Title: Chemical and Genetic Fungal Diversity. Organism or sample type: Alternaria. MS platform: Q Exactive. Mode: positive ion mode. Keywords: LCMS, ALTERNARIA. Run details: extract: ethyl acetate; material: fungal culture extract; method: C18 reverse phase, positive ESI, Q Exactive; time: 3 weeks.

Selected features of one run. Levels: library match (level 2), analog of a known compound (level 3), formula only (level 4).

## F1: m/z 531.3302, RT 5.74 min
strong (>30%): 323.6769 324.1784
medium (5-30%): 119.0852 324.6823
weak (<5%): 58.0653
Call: Not annotated.

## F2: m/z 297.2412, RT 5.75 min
strong (>30%): 67.0542 [C5H7+] 71.0854 [C5H11+] 81.0697 [C6H9+] 95.0853 [C7H11+] 99.0802 [C6H11O+] 107.0852 [C8H11+] 109.1009 [C8H13+] 113.0957 [C7H13O+] 133.0645 279.2311 [C18H31O2+ (loss of H2O)]
Call: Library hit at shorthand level: FA 18:1;O2 | C18H34O4 | [M+H-H2O]+. Only the carbons, unsaturation and extra oxygens of the chain are known. Compound class: fatty acid.

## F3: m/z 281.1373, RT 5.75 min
strong (>30%): 69.0334 [C4H5O+] 107.0852 [C8H11+] 135.0800 [C9H11O+]
medium (5-30%): 57.0336 [C3H5O+] 83.0489 [C5H7O+] 85.0281 [C4H5O2+] 111.0437 [C6H7O2+] 119.0852 [C9H11+] 129.0542 [C6H9O3+] 147.0647 [C6H11O4+]
Call: Composition C15H21O5+; not identified further.
Ranked candidates for C15H22O6 [M+H-H2O]+: 0.27 Cc1ccc(C2OC(CO)C(O)C(C(O)CO)O2)cc1C | 0.09 Cc1ccc(C2OCC(O)C(C(O)C(O)CO)O2)cc1C | 0.07 Cc1ccc(C2OCC(O)C(C(O)C(O)CO)O2)c(C)c1 | 0.57 none of these

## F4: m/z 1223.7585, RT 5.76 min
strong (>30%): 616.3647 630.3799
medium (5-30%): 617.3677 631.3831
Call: Not annotated.

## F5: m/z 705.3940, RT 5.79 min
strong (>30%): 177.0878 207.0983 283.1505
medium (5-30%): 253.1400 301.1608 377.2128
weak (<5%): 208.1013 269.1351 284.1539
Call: No annotation.

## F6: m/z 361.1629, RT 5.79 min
strong (>30%): 343.1527 [C20H23O5+ (loss of H2O)] 361.1633 [precursor]
medium (5-30%): 219.0645 [C12H11O4+] 243.0643 [C14H11O4+] 258.0515 272.0671 273.0750 [C15H13O5+ (loss of C5H12O)] 286.0828 [C16H14O5+•] 287.0903 [C16H15O5+ (loss of C4H10O)] 344.1563
Call: Likely formula C20H24O6 ([M+H]+, ion C20H25O6+).
Ranked candidates for C20H24O6 [M+H]+: 0.13 CCC(C)CC(C)(O)C1=Cc2cc3cc(OC)c(=O)oc3c(O)c2CO1 (in silico) | 0.11 Villosin C, CC1(C)CCCC2(C)C1=C(O)C(=O)c1c(O)c3c(c(O)c12)OC(CO)C3 | 0.76 none of these

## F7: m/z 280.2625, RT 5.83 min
strong (>30%): 280.2625 [precursor]
medium (5-30%): 67.0542 [C5H7+] 69.0334 [C4H5O+] 69.0698 [C5H9+] 81.0697 [C6H9+] 95.0853 [C7H11+] 107.0853 [C8H11+] 109.1009 [C8H13+] 135.0801 [C9H11O+] 250.2523 [C17H32N+ (loss of CH2O)]
Call: Composition C18H34NO+; not identified further.

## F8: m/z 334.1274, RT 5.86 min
strong (>30%): 320.1117 [C16H18NO6+ (loss of CH2)]
medium (5-30%): 302.1011 [C16H16NO5+ (loss of CH4O)] 321.1149 334.1270 [precursor]
Call: Composition C17H20NO6+; not identified further.

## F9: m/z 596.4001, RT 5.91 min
strong (>30%): 114.0547 [C5H8NO2+] 175.1073 [C7H15N2O3+] 182.1171 [C10H16NO2+] 295.2007 [C16H27N2O3+] 469.3004 [C23H41N4O6+]
medium (5-30%): 58.0653 [C3H8N+] 100.1118 [C6H14N+] 157.0968 [C7H13N2O2+] 271.1645 [C13H23N2O4+] 596.3996 [precursor]
Call: Likely formula C30H53N5O7 ([M+H]+, ion C30H54N5O7+). Likely class: Peptidomimetics.

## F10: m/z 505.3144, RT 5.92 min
strong (>30%): 161.0956 [C11H13O+] 191.1061 [C12H15O2+] 225.1631 [C17H21+] 249.1631 [C19H21+] 267.1735 [C19H23O+] 285.1840 [C19H25O2+]
medium (5-30%): 85.0646 [C5H9O+] 143.0851 [C11H11+] 173.0956 [C12H13O+] 487.3037 [C29H43O6+ (loss of H2O)]
Call: Likely formula C29H44O7 ([M+H]+, ion C29H45O7+).

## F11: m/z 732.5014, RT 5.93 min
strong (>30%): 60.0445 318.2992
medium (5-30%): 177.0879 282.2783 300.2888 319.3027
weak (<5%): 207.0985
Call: No annotation.

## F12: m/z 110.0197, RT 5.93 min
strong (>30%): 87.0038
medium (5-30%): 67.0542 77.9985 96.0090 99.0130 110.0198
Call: Unknown.

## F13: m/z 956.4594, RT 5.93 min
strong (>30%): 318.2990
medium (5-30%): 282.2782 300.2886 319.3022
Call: No confident match or formula.

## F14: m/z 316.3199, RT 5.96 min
strong (>30%): 316.3198 [precursor]
medium (5-30%): 57.0700 [C4H9+] 71.0854 [C5H11+] 88.0754 106.0860
weak (<5%): 70.0650 85.1009 [C6H13+] 102.0911 257.0799
Call: Composition C19H42NO2+; not identified further.

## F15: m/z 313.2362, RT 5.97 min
strong (>30%): 67.0542 [C5H7+] 69.0698 [C5H9+] 71.0854 [C5H11+] 81.0697 [C6H9+] 83.0853 [C6H11+] 93.0697 [C7H9+] 95.0853 [C7H11+] 99.0802 [C6H11O+] 111.0801 [C7H11O+] 277.2157 [C18H29O2+ (loss of 2 H2O)]
Call: Level 3: related to FA 18:2;O, with +O (+15.9949 Da). That gives C18H32O4 ([M+H]+). Likely change: an extra oxygen (hydroxylated or oxidized form). The formula is firmer than the structure.

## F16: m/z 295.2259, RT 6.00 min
strong (>30%): 67.0542 [C5H7+] 69.0697 [C5H9+] 71.0854 [C5H11+] 81.0697 [C6H9+] 83.0853 [C6H11+] 95.0853 [C7H11+] 99.0802 [C6H11O+] 111.0802 [C7H11O+] 133.0645 [C9H9O+] 277.2152 [C18H29O2+ (loss of H2O)]
Call: Composition C18H31O3+; not identified further.

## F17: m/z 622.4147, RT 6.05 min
strong (>30%): 72.0806 [C4H10N+] 128.0702 [C6H10NO2+] 171.1122 [C8H15N2O2+] 194.1170 [C11H16NO2+] 467.3214 [C24H43N4O5+] 495.3162 [C25H43N4O6+] 562.1398 590.1356 622.4149 [precursor]
medium (5-30%): 208.1326 [C12H18NO2+]
Call: Likely formula C32H55N5O7 ([M+H]+, ion C32H56N5O7+).

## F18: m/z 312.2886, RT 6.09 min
strong (>30%): 86.0598 [C4H8NO+] 294.2782 [C19H36NO+ (loss of H2O)]
medium (5-30%): 67.0542 [C5H7+] 69.0698 [C5H9+] 81.0697 [C6H9+] 83.0853 [C6H11+] 95.0853 [C7H11+] 109.1009 [C8H13+] 264.2679 [C18H34N+ (loss of CH4O2)] 295.2816
Call: Composition C19H38NO2+; not identified further.

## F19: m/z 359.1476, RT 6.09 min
strong (>30%): 149.0593 [C9H9O2+] 205.0490 [C11H9O4+]
medium (5-30%): 73.0646 [C4H9O+] 139.1114 [C9H15O+] 245.0801 [C14H13O4+] 249.0387 [C12H9O6+] 257.0800 [C15H13O4+] 289.0698 [C15H13O6+ (loss of C5H10)] 323.1268 [C20H19O4+ (loss of 2 H2O)] 331.1528 [C19H23O5+ (loss of CO)]
Call: Likely formula C20H22O6 ([M+H]+, ion C20H23O6+).

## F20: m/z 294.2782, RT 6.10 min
strong (>30%): 86.0598 [C4H8NO+] 294.2781 [precursor]
medium (5-30%): 67.0542 [C5H7+] 69.0698 [C5H9+] 81.0697 [C6H9+] 83.0853 [C6H11+] 95.0852 [C7H11+] 97.1009 [C7H13+] 109.1009 [C8H13+] 264.2679 [C18H34N+ (loss of CH2O)]
Call: Composition C19H36NO+; not identified further.

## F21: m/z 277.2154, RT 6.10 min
strong (>30%): 277.2153 [precursor]
medium (5-30%): 67.0542 [C5H7+] 81.0696 [C6H9+] 93.0696 [C7H9+] 95.0852 [C7H11+] 107.0852 [C8H11+] 121.1008 [C9H13+] 133.1008 [C10H13+] 147.1164 [C11H15+] 217.1944 [C16H25+ (loss of C2H4O2)]
Call: Composition C18H29O2+; not identified further. Likely class: Fatty Acyls.

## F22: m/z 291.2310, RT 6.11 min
strong (>30%): 93.0696 [C7H9+] 133.1008 [C10H13+] 147.1163 [C11H15+] 217.1944 [C16H25+ (loss of C3H6O2)] 259.2048 [C18H27O+ (loss of CH4O)] 291.2308 [precursor]
medium (5-30%): 81.0696 [C6H9+] 119.0852 [C9H11+] 121.1008 [C9H13+] 241.1943 [C18H25+ (loss of CH6O2)]
Call: Composition C19H31O2+; not identified further.

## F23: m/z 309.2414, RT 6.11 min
strong (>30%): 67.0542 [C5H7+] 81.0697 [C6H9+] 93.0697 [C7H9+] 95.0853 [C7H11+] 105.0696 [C8H9+] 119.0852 [C9H11+] 121.1008 [C9H13+] 133.1009 [C10H13+] 147.1164 [C11H15+] 217.1944 [C16H25+ (loss of C3H8O3)]
Call: Composition C19H33O3+; not identified further.

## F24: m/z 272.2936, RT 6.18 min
strong (>30%): 272.2942 [precursor]
medium (5-30%): 57.0700 [C4H9+] 62.0601 [C2H8NO+] 71.0854 [C5H11+] 85.1009 [C6H13+]
weak (<5%): 86.0598 227.0697 241.0497 255.0646 258.0519
Call: Likely formula C17H37NO ([M+H]+, ion C17H38NO+).
Ranked candidates for C17H37NO [M+H]+: 0.12 CCCCCCCCCCCCCC(C)NCCO (in silico) | 0.10 2-pentadecoxyethanamine, CCCCCCCCCCCCCCCOCCN | 0.78 none of these

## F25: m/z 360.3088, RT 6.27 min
strong (>30%): 60.0445 [C2H6NO+] 282.2782 [C18H36NO+ (loss of C2H6O3)] 360.3099 [precursor]
medium (5-30%): 74.0598 [C3H8NO+] 102.0547 [C4H8NO2+] 264.2680 [C18H34N+ (loss of C2H8O4)] 298.3094 300.2888 [C18H38NO2+ (loss of C2H4O2)] 324.2873 342.2989 [C20H40NO3+ (loss of H2O)]
Call: C20H41NO4, [M+H]+: Cer 20:0;O3 or an isomer (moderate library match).

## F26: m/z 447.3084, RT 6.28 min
strong (>30%): 287.1996 [C19H27O2+] 429.2983 [C27H41O4+ (loss of H2O)]
medium (5-30%): 85.0646 [C5H9O+] 107.0852 [C8H11+] 109.1010 [C8H13+] 113.0593 [C6H9O2+] 119.0852 [C9H11+] 214.1069 288.2032 411.2876 [C27H39O3+ (loss of 2 H2O)]
Call: Composition C27H43O5+; not identified further.

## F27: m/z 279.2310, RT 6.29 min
strong (>30%): 67.0542 [C5H7+] 81.0697 [C6H9+] 95.0853 [C7H11+] 109.1009 [C8H13+] 279.2309 [precursor]
medium (5-30%): 69.0698 [C5H9+] 107.0852 [C8H11+] 121.1008 [C9H13+] 123.1165 [C9H15+] 137.1321 [C10H17+]
Call: Composition C18H31O2+; not identified further. Likely class: Fatty Acyls.

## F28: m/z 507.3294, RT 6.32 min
strong (>30%): 269.1894 [C19H25O+] 287.1998 [C19H27O2+] 329.2102 [C21H29O3+] 347.2205 [C21H31O4+]
medium (5-30%): 85.0646 [C5H9O+] 145.1008 [C11H13+] 147.1165 [C11H15+] 173.1321 [C13H17+] 251.1787 [C19H23+] 489.3185 [C29H45O6+ (loss of H2O)]
Call: Composition C29H47O7+; not identified further.

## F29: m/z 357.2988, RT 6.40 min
strong (>30%): 69.0698 [C5H9+] 81.0697 [C6H9+] 83.0853 [C6H11+] 95.0852 [C7H11+] 97.1009 [C7H13+] 121.1008 [C9H13+] 135.1164 [C10H15+] 247.2413 [C18H31+] 265.2518 [C18H33O+ (loss of C3H8O3)] 339.2881 [C21H39O3+ (loss of H2O)]
Call: [M+H]+ of MG 18:1, C21H40O4; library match, given at the level the spectrum supports.

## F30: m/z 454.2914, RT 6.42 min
strong (>30%): 313.2727 [C19H37O3+]
medium (5-30%): 57.0700 [C4H9+] 62.0601 [C2H8NO+] 71.0854 [C5H11+] 95.0853 [C7H11+] 111.0801 [C7H11O+] 282.2784 [C18H36NO+] 303.2285 314.2762 354.1453
Call: LPE 16:0, C21H44NO7P, [M+H]+; lysophosphatidylethanolamine by its class-specific fragments. The spectrum gives chain length, not branching or attachment site.

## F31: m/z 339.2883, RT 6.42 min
strong (>30%): 69.0698 [C5H9+] 83.0853 [C6H11+] 95.0853 [C7H11+] 339.2883 [precursor]
medium (5-30%): 55.0544 [C4H7+] 67.0542 [C5H7+] 81.0697 [C6H9+] 97.1010 [C7H13+] 109.1009 [C8H13+] 121.1009 [C9H13+]
Call: Composition C21H39O3+; not identified further.

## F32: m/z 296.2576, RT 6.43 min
strong (>30%): 57.0700 [C4H9+] 67.0542 [C5H7+] 69.0698 [C5H9+] 81.0697 [C6H9+] 95.0853 [C7H11+] 109.1009 [C8H13+] 127.1114 [C8H15O+] 135.1164 [C10H15+] 279.2309 [C18H31O2+ (loss of NH3)]
medium (5-30%): 261.2206 [C18H29O+ (loss of H2O + NH3)]
Call: Composition C18H34NO2+; not identified further.

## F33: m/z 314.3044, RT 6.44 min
strong (>30%): 296.2937 [C19H38NO+ (loss of H2O)] 314.3058 [precursor]
medium (5-30%): 57.0700 [C4H9+] 71.0854 [C5H11+] 86.0598 [C4H8NO+] 100.0754 273.0745 297.2969
weak (<5%): 85.1009 [C6H13+]
Call: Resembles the [M+H]+ spectrum of SPB 18:0;O (m/z 286.3104); the precursor differs by +CO. Ion C19H40NO2+, neutral C19H39NO2. The scaffold is a hypothesis.

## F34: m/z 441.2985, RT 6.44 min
strong (>30%): 69.0698 [C5H9+] 354.1446 441.2997 [precursor]
medium (5-30%): 81.0697 [C6H9+] 83.0853 [C6H11+] 95.0853 [C7H11+] 111.0801 [C7H11O+] 205.0853 [C12H13O3+] 271.1688 [C18H23O2+] 423.2892 [C28H39O3+ (loss of H2O)]
Call: Composition C28H41O4+; not identified further.

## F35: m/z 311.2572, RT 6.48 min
strong (>30%): 67.0542 [C5H7+] 81.0697 [C6H9+] 93.0697 [C7H9+] 95.0853 [C7H11+] 107.0853 [C8H11+] 121.1008 [C9H13+] 149.0957 [C10H13O+] 219.2102 [C16H27+ (loss of C3H8O3)] 261.2206 [C18H29O+ (loss of CH6O2)] 293.2104
Call: Composition C19H35O3+; not identified further.

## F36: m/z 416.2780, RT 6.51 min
strong (>30%): 58.0653 [C3H8N+] 119.0852 [C9H11+] 134.0961 [C9H12N+] 200.0912 [C9H14NO4+] 375.1185 398.2677 [C25H36NO3+ (loss of H2O)]
medium (5-30%): 143.0810 156.1014 [C8H14NO2+] 168.1014 [C9H14NO2+] 380.2575 [C25H34NO2+ (loss of 2 H2O)]
Call: Likely formula C25H37NO4 ([M+H]+, ion C25H38NO4+).
Ranked candidates for C25H37NO4 [M+H]+: 0.27 CC1CC(C)C2C(C=CC(C3(C)OC3C)C2C(=O)C2=C(O)C(C(C)C)N(C)C2=O)C1 | 0.73 none of these

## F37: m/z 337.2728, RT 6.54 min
strong (>30%): 67.0542 [C5H7+] 69.0698 [C5H9+] 81.0697 [C6H9+] 95.0853 [C7H11+] 109.1010 [C8H13+] 337.2726 [precursor]
medium (5-30%): 55.0544 [C4H7+] 57.0337 [C3H5O+] 83.0854 [C6H11+] 123.1165 [C9H15+]
Call: Composition C21H37O3+; not identified further.

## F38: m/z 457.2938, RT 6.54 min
strong (>30%): 69.0698 [C5H9+] 81.0697 [C6H9+] 95.0853 [C7H11+] 99.0802 [C6H11O+] 107.0853 [C8H11+] 109.1010 [C8H13+] 119.0852 [C9H11+] 121.1008 [C9H13+] 155.1061 [C9H15O2+] 161.1320 [C12H17+]
Call: Composition C28H41O5+; not identified further. Likely class: Steroids and steroid derivatives.
